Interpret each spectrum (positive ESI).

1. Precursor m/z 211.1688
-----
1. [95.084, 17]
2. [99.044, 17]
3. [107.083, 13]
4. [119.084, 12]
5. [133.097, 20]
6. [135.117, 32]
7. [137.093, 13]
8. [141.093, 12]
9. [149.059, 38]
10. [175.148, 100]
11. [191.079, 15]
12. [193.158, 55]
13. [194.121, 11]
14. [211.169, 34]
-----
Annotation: Composition C13H23O2+; not identified further. tR 235 s.
Peak formulas, by exact mass: 95.084 C7H11+; 99.044 C5H7O2+; 135.117 C10H15+ (C3H8O2 lost); 175.148 C13H19+ (2 H2O lost); 193.158 C13H21O+ (H2O lost); 211.169 C13H23O2+ (precursor)

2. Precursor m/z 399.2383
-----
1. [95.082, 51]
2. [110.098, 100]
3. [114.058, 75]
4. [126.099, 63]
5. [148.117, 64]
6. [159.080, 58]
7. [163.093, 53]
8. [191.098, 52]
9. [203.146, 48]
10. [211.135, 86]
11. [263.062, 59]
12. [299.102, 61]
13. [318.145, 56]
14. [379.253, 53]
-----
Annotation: Not annotated. tR 278 s.

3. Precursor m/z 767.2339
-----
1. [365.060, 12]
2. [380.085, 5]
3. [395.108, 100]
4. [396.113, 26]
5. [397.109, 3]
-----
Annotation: Composition C40H40NaO14+; not identified further. Likely class: Flavonoids. tR 300 s.

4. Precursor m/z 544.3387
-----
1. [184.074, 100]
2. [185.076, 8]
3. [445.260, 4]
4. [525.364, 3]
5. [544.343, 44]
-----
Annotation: Lipid: LPC 20:4 (C28H50NO7P, [M+H]+). tR 338 s.
Peak formulas, by exact mass: 184.074 C12H10NO+; 544.343 C28H51NO7P+ (precursor)

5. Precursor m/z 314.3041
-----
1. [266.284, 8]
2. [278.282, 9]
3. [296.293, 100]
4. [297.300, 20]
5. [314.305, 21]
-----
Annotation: Ion C19H40NO2+, likely [M+H]+ of C19H39NO2; structure open. tR 347 s.
Peak formulas, by exact mass: 266.284 C18H36N+ (CH4O2 lost); 278.282 C19H36N+ (2 H2O lost); 296.293 C19H38NO+ (H2O lost); 314.305 C19H40NO2+ (precursor)

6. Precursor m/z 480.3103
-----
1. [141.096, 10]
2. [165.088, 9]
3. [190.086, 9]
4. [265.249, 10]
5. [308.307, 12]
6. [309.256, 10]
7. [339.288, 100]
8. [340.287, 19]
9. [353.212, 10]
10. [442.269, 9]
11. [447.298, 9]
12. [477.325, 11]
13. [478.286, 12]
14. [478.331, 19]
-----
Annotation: Lipid: LPE 18:1 (C23H46NO7P, [M+H]+). tR 354 s.
Peak formulas, by exact mass: 190.086 C11H12NO2+; 339.288 C21H39O3+

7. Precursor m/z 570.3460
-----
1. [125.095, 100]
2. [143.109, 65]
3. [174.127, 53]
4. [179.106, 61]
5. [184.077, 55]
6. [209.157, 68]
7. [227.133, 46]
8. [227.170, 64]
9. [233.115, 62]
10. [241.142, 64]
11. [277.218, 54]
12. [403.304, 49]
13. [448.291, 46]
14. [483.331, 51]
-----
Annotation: Ion C29H47F3N5OS+; neutral C29H46F3N5OS, RDBE 8; structure open. tR 355 s.
Peak formulas, by exact mass: 125.095 C8H13O+; 209.157 C8H19F2N4+; 277.218 C13H27F2N4+

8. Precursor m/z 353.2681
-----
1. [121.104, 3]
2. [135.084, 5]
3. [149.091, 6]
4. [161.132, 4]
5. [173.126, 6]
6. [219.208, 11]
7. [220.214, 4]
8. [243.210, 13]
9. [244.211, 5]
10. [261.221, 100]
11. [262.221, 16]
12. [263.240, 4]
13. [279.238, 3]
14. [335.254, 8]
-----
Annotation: Ion C21H37O4+, likely [M+H]+ of C21H36O4; structure open. tR 362 s.
Peak formulas, by exact mass: 161.132 C12H17+; 243.210 C18H27+; 261.221 C18H29O+ (C3H8O3 lost); 335.254 C21H35O3+ (H2O lost)

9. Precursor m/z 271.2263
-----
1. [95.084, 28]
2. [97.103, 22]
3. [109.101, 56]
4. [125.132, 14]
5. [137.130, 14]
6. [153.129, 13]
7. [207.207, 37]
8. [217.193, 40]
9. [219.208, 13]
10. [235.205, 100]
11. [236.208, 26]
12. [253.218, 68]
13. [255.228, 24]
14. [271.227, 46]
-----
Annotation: Composition C16H31O3+; not identified further. tR 373 s.
Peak formulas, by exact mass: 95.084 C7H11+; 109.101 C8H13+; 125.132 C9H17+; 217.193 C16H25+ (3 H2O lost); 235.205 C16H27O+ (2 H2O lost); 271.227 C16H31O3+ (precursor)

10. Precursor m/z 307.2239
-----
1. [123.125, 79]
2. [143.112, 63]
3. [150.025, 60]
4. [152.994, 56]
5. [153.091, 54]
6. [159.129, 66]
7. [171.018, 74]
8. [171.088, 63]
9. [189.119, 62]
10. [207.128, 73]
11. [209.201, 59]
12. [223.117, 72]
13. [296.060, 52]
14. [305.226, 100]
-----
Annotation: Unknown. tR 377 s.

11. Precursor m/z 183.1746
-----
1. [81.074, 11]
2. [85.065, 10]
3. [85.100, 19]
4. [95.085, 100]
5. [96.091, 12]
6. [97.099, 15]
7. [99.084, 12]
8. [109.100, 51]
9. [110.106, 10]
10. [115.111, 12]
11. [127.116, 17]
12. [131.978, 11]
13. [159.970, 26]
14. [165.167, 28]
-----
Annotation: Ion C12H23O+, likely [M+H]+ of C12H22O; structure open. tR 379 s.
Peak formulas, by exact mass: 85.065 C5H9O+ (C7H14 lost); 85.100 C6H13+ (C6H10O lost); 95.085 C7H11+ (C5H12O lost); 109.100 C8H13+ (C4H10O lost); 115.111 C7H15O+ (C5H8 lost)
Possible structures for C12H22O [M+H]+ (probability): Geosmin, CC1CCCC2(C)CCCCC12O, p=0.38; 4a,8a-dimethyl-1,2,3,4,5,6,7,8-octahydronaphthalen-2-ol, CC12CCCCC1(C)CC(O)CC2, p=0.06; none of these, p=0.56

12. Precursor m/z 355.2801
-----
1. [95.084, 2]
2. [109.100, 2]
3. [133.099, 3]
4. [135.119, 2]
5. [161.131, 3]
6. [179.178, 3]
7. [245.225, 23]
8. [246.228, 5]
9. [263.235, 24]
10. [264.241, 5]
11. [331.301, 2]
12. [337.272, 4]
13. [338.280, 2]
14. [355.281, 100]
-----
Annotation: Composition C21H39O4+; not identified further. tR 426 s.
Peak formulas, by exact mass: 109.100 C8H13+; 161.131 C12H17+; 179.178 C13H23+; 245.225 C18H29+; 263.235 C18H31O+ (C3H8O3 lost); 337.272 C21H37O3+ (H2O lost); 355.281 C21H39O4+ (precursor)

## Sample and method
Organism: Homo sapiens
Instrument: maXis
Preparation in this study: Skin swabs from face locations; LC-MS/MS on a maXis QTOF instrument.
Treatment: no cleanser (washout, water only)
Material: facial skin swab
Time: end of washout, week 4
Study: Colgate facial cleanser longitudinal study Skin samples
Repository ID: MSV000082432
